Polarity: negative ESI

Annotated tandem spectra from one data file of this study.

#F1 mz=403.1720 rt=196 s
**dominant, 33-100%** 116.0719 [C5H10NO2-],323.1616 [C16H23N2O5- (CH4O4 lost)],403.1723 [C17H27N2O9- precursor]
**intermediate, 8-33%** 87.0088 [C3H3O3-],110.0249 [C5H4NO2-],185.1660 [C10H21N2O-],202.0788,229.1559 [C11H21N2O3- (C6H6O6 lost)],261.1611 [C15H21N2O2- (C2H6O7 lost)]
**minor, 0-8%** 111.0089 [C5H3O3-],385.1613 [C17H25N2O8- (H2O lost)]
-> Ion C17H27N2O9-, likely [M-H]- of C17H28N2O9; structure open. Class: Carboxylic acids and derivatives. Estimated probability 0.94.

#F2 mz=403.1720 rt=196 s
**dominant, 33-100%** 323.1613 [C16H23N2O5- (CH4O4 lost)],403.1721 [C17H27N2O9- precursor]
**intermediate, 8-33%** 116.0718 [C5H10NO2-],130.0873 [C6H12NO2-],202.0788,299.1612 [C14H23N2O5- (C3H4O4 lost)],385.1617 [C17H25N2O8- (H2O lost)]
**minor, 0-8%** 87.0088 [C3H3O3-],203.0824,229.1556,235.1817,261.1610 [C15H21N2O2- (C2H6O7 lost)],271.1662,343.1495
-> Ion C17H27N2O9-, likely [M-H]- of C17H28N2O9; structure open. Class: Carboxylic acids and derivatives. Estimated probability 0.96.

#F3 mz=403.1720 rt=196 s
**dominant, 33-100%** 323.1612 [C16H23N2O5- (CH4O4 lost)],403.1718 [C17H27N2O9- precursor]
**intermediate, 8-33%** 130.0874 [C6H12NO2-],202.0788,261.1607 [C15H21N2O2- (C2H6O7 lost)],299.1613 [C14H23N2O5- (C3H4O4 lost)],385.1611 [C17H25N2O8- (H2O lost)]
**minor, 0-8%** 87.0087 [C3H3O3-],111.0089,116.0717 [C5H10NO2-],185.1667,229.1556 [C11H21N2O3- (C6H6O6 lost)],235.1817,271.1658 [C13H23N2O4- (C4H4O5 lost)]
-> Ion C17H27N2O9-, likely [M-H]- of C17H28N2O9; structure open. Class: Carboxylic acids and derivatives. Estimated probability 0.95.

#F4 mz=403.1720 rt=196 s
**dominant, 33-100%** 323.1615 [C16H23N2O5- (CH4O4 lost)],403.1723 [C17H27N2O9- precursor]
**intermediate, 8-33%** 87.0089 [C3H3O3-],116.0718 [C5H10NO2-],202.0788,385.1617 [C17H25N2O8- (H2O lost)]
**minor, 0-8%** 261.1616 [C15H21N2O2- (C2H6O7 lost)]
-> Ion C17H27N2O9-, likely [M-H]- of C17H28N2O9; structure open. Class: Carboxylic acids and derivatives. Estimated probability 0.96.

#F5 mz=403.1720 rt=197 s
**dominant, 33-100%** 323.1613 [C16H23N2O5- (CH4O4 lost)],403.1720 [C17H27N2O9- precursor]
**intermediate, 8-33%** 116.0716 [C5H10NO2-],130.0874 [C6H12NO2-],202.0788,299.1614 [C14H23N2O5- (C3H4O4 lost)],385.1614 [C17H25N2O8- (H2O lost)]
**minor, 0-8%** 87.0087 [C3H3O3-],111.0088,185.1663,229.1556 [C11H21N2O3- (C6H6O6 lost)],235.1810 [C14H23N2O- (C3H4O8 lost)],261.1609 [C15H21N2O2- (C2H6O7 lost)],271.1675
-> Ion C17H27N2O9-, likely [M-H]- of C17H28N2O9; structure open. Class: Carboxylic acids and derivatives. Estimated probability 0.96.

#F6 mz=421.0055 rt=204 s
**dominant, 33-100%** 421.0057 [C18H13O8S2- precursor]
**intermediate, 8-33%** 171.9836 [C6H4O4S-•],202.0788,207.0122 [C10H7O3S-],251.0019 [C11H7O5S- (C7H6O3S lost)],264.0099 [C12H8O5S-•]
-> Ion C18H13O8S2-, likely [M-H]- of C18H14O8S2; structure open. Class: Benzene and substituted derivatives. Estimated probability 0.96.
Structure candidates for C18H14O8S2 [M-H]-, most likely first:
  4-[4-(4-sulfophenoxy)phenoxy]benzenesulfonic acid, O=S(=O)(O)c1ccc(Oc2ccc(Oc3ccc(S(=O)(=O)O)cc3)cc2)cc1 (0.46)
  not listed (0.54)

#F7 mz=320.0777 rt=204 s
**dominant, 33-100%** 214.0873 [C13H12NO2- (C2H2O5 lost)],258.0771 [C14H12NO4- (CH2O3 lost)]
**intermediate, 8-33%** 109.0170 [C5H3NO2-•],110.0248 [C5H4NO2-],123.0326 [C6H5NO2-•],196.0767 [C13H10NO- (C2H4O6 lost)],202.0788,302.0670 [C15H12NO6- (H2O lost)],320.0775 [C15H14NO7- precursor]
-> Ion C15H14NO7-, likely [M-H]- of C15H15NO7; structure open. Estimated probability 0.90.
Structure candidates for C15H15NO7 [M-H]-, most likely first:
  O=C(O)CC1(O)CC(=O)N(C(Cc2ccccc2)C(=O)O)C1=O (0.18)
  not listed (0.82)

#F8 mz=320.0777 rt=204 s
**dominant, 33-100%** 258.0774 [C14H12NO4- (CH2O3 lost)]
**intermediate, 8-33%** 109.0170 [C5H3NO2-•],110.0248 [C5H4NO2-],123.0326 [C6H5NO2-•],196.0768 [C13H10NO- (C2H4O6 lost)],214.0874 [C13H12NO2- (C2H2O5 lost)],302.0671 [C15H12NO6- (H2O lost)],320.0777 [C15H14NO7- precursor]
-> Ion C15H14NO7-, likely [M-H]- of C15H15NO7; structure open. Estimated probability 0.90.
Structure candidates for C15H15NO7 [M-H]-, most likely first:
  O=C(O)CC1(O)CC(=O)N(C(Cc2ccccc2)C(=O)O)C1=O (0.18)
  not listed (0.82)

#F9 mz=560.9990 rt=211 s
**dominant, 33-100%** 481.0423 [C24H17O7S2- (SO3 lost)],560.9993 [C24H17O10S3- precursor]
**intermediate, 8-33%** 171.9837 [C6H4O4S-•],202.0788,251.0023 [C11H7O5S-]
**minor, 0-8%** 79.9575,108.0218 [C6H4O2-•],248.0151 [C12H8O4S-•]
-> Ion C24H17O10S3-, likely [M-H]- of C24H18O10S3; structure open. Class: Benzene and substituted derivatives. Estimated probability 0.98.
Structure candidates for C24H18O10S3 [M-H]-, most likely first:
  O=S(=O)(O)c1ccc(Oc2ccc(S(=O)(=O)c3ccc(Oc4ccc(S(=O)(=O)O)cc4)cc3)cc2)cc1 (in silico) (0.17)
  not listed (0.83)

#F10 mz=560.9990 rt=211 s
**dominant, 33-100%** 481.0417 [C24H17O7S2- (SO3 lost)],560.9986 [C24H17O10S3- precursor]
**intermediate, 8-33%** 171.9834 [C6H4O4S-•],251.0018 [C11H7O5S-]
-> Ion C24H17O10S3-, likely [M-H]- of C24H18O10S3; structure open. Class: Benzene and substituted derivatives. Estimated probability 0.98.
Structure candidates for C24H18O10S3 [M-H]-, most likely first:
  O=S(=O)(O)c1ccc(Oc2ccc(S(=O)(=O)c3ccc(Oc4ccc(S(=O)(=O)O)cc4)cc3)cc2)cc1 (in silico) (0.17)
  not listed (0.83)

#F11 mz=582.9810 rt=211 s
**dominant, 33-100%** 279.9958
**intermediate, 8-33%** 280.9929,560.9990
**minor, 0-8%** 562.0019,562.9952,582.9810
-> Ion C24H16NaO10S3-, likely [M+Na-2H]- of C24H18O10S3; structure open. Class: Benzene and substituted derivatives. This ion alone may not settle the call. Estimated probability 0.90.

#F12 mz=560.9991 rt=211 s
**dominant, 33-100%** 481.0418 [C24H17O7S2- (SO3 lost)],560.9990 [C24H17O10S3- precursor]
**intermediate, 8-33%** 171.9835 [C6H4O4S-•],251.0020 [C11H7O5S-]
-> Ion C24H17O10S3-, likely [M-H]- of C24H18O10S3; structure open. Class: Benzene and substituted derivatives. Estimated probability 0.98.
Structure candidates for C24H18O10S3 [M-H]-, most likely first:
  O=S(=O)(O)c1ccc(Oc2ccc(S(=O)(=O)c3ccc(Oc4ccc(S(=O)(=O)O)cc4)cc3)cc2)cc1 (in silico) (0.17)
  not listed (0.83)

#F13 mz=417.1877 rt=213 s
**dominant, 33-100%** 337.1768 [C17H25N2O5- (CH4O4 lost)],417.1874 [C18H29N2O9- precursor]
**intermediate, 8-33%** 130.0873 [C6H12NO2-],202.0788,313.1766 [C15H25N2O5- (C3H4O4 lost)],399.1766 [C18H27N2O8- (H2O lost)]
-> Ion C18H29N2O9-; neutral C18H30N2O9, RDBE 5; structure open.

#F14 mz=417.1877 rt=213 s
**dominant, 33-100%** 337.1772 [C17H25N2O5- (CH4O4 lost)],417.1879 [C18H29N2O9- precursor]
**intermediate, 8-33%** 130.0874 [C6H12NO2-],202.0788,313.1772 [C15H25N2O5- (C3H4O4 lost)],399.1770 [C18H27N2O8- (H2O lost)]
-> Formula C18H30N2O9 ([M-H]-), rings plus double bonds: 5. No structure assigned.

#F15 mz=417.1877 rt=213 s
**dominant, 33-100%** 337.1771 [C17H25N2O5- (CH4O4 lost)],417.1878 [C18H29N2O9- precursor]
**intermediate, 8-33%** 87.0088 [C3H3O3-],130.0874 [C6H12NO2-],202.0788,399.1776 [C18H27N2O8- (H2O lost)]
-> Ion C18H29N2O9-; neutral C18H30N2O9, RDBE 5; structure open.

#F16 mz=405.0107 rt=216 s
**dominant, 33-100%** 405.0106 [C18H13O7S2- precursor]
**intermediate, 8-33%** 108.0217 [C6H4O2-•],171.9835 [C6H4O4S-•],202.0788,251.0019 [C11H7O5S- (C7H6O2S lost)]
**minor, 0-8%** 79.9573,248.0145 [C12H8O4S-•]
-> Ion C18H13O7S2-, likely [M-H]- of C18H14O7S2; structure open. Class: Benzene and substituted derivatives. Estimated probability 0.98.
Structure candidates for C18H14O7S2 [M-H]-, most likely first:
  2,4-bis[(4-hydroxyphenyl)sulfonyl]phenol, O=S(=O)(c1ccc(O)cc1)c1ccc(O)c(S(=O)(=O)c2ccc(O)cc2)c1 (0.18)
  O=S(=O)(O)c1ccc(Oc2ccc(S(=O)(=O)c3ccc(O)cc3)cc2)cc1 (in silico) (0.14)
  O=S(=O)(Oc1ccc(S(=O)(=O)c2ccc(O)cc2)cc1)c1ccc(O)cc1 (0.07)
  not listed (0.61)

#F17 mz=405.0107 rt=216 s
**dominant, 33-100%** 405.0107 [C18H13O7S2- precursor]
**intermediate, 8-33%** 171.9835 [C6H4O4S-•],202.0788,251.0019 [C11H7O5S- (C7H6O2S lost)]
**minor, 0-8%** 79.9572,95.0137 [C5H3O2-],108.0216 [C6H4O2-•],155.9889,203.0815,223.0076 [C10H7O4S- (C8H6O3S lost)],248.0147 [C12H8O4S-•],325.0541 [C18H13O4S- (SO3 lost)],341.0468
-> Ion C18H13O7S2-, likely [M-H]- of C18H14O7S2; structure open. Class: Benzene and substituted derivatives. Estimated probability 0.97.
Structure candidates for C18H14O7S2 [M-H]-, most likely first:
  2,4-bis[(4-hydroxyphenyl)sulfonyl]phenol, O=S(=O)(c1ccc(O)cc1)c1ccc(O)c(S(=O)(=O)c2ccc(O)cc2)c1 (0.18)
  O=S(=O)(O)c1ccc(Oc2ccc(S(=O)(=O)c3ccc(O)cc3)cc2)cc1 (in silico) (0.14)
  O=S(=O)(Oc1ccc(S(=O)(=O)c2ccc(O)cc2)cc1)c1ccc(O)cc1 (0.07)
  not listed (0.61)

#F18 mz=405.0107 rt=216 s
**dominant, 33-100%** 405.0106 [C18H13O7S2- precursor]
**intermediate, 8-33%** 108.0217 [C6H4O2-•],171.9835 [C6H4O4S-•],202.0788,251.0019 [C11H7O5S- (C7H6O2S lost)]
**minor, 0-8%** 79.9573
-> Ion C18H13O7S2-, likely [M-H]- of C18H14O7S2; structure open. Class: Benzene and substituted derivatives. Estimated probability 0.98.
Structure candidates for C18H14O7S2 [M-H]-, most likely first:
  2,4-bis[(4-hydroxyphenyl)sulfonyl]phenol, O=S(=O)(c1ccc(O)cc1)c1ccc(O)c(S(=O)(=O)c2ccc(O)cc2)c1 (0.18)
  O=S(=O)(O)c1ccc(Oc2ccc(S(=O)(=O)c3ccc(O)cc3)cc2)cc1 (in silico) (0.14)
  O=S(=O)(Oc1ccc(S(=O)(=O)c2ccc(O)cc2)cc1)c1ccc(O)cc1 (0.07)
  not listed (0.61)

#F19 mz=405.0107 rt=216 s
**dominant, 33-100%** 405.0111 [C18H13O7S2- precursor]
**intermediate, 8-33%** 108.0218 [C6H4O2-•],171.9837 [C6H4O4S-•],202.0788,251.0022 [C11H7O5S- (C7H6O2S lost)]
**minor, 0-8%** 79.9574
-> Ion C18H13O7S2-, likely [M-H]- of C18H14O7S2; structure open. Class: Benzene and substituted derivatives. Estimated probability 0.98.
Structure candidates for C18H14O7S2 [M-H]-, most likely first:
  2,4-bis[(4-hydroxyphenyl)sulfonyl]phenol, O=S(=O)(c1ccc(O)cc1)c1ccc(O)c(S(=O)(=O)c2ccc(O)cc2)c1 (0.18)
  O=S(=O)(O)c1ccc(Oc2ccc(S(=O)(=O)c3ccc(O)cc3)cc2)cc1 (in silico) (0.14)
  O=S(=O)(Oc1ccc(S(=O)(=O)c2ccc(O)cc2)cc1)c1ccc(O)cc1 (0.07)
  not listed (0.61)

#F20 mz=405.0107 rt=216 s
**dominant, 33-100%** 405.0109 [C18H13O7S2- precursor]
**intermediate, 8-33%** 108.0218 [C6H4O2-•],171.9836 [C6H4O4S-•],202.0788,248.0149 [C12H8O4S-•],251.0021 [C11H7O5S- (C7H6O2S lost)]
-> Ion C18H13O7S2-, likely [M-H]- of C18H14O7S2; structure open. Class: Benzene and substituted derivatives. Estimated probability 0.98.
Structure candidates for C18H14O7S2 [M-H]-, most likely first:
  2,4-bis[(4-hydroxyphenyl)sulfonyl]phenol, O=S(=O)(c1ccc(O)cc1)c1ccc(O)c(S(=O)(=O)c2ccc(O)cc2)c1 (0.18)
  O=S(=O)(O)c1ccc(Oc2ccc(S(=O)(=O)c3ccc(O)cc3)cc2)cc1 (in silico) (0.14)
  O=S(=O)(Oc1ccc(S(=O)(=O)c2ccc(O)cc2)cc1)c1ccc(O)cc1 (0.07)
  not listed (0.61)
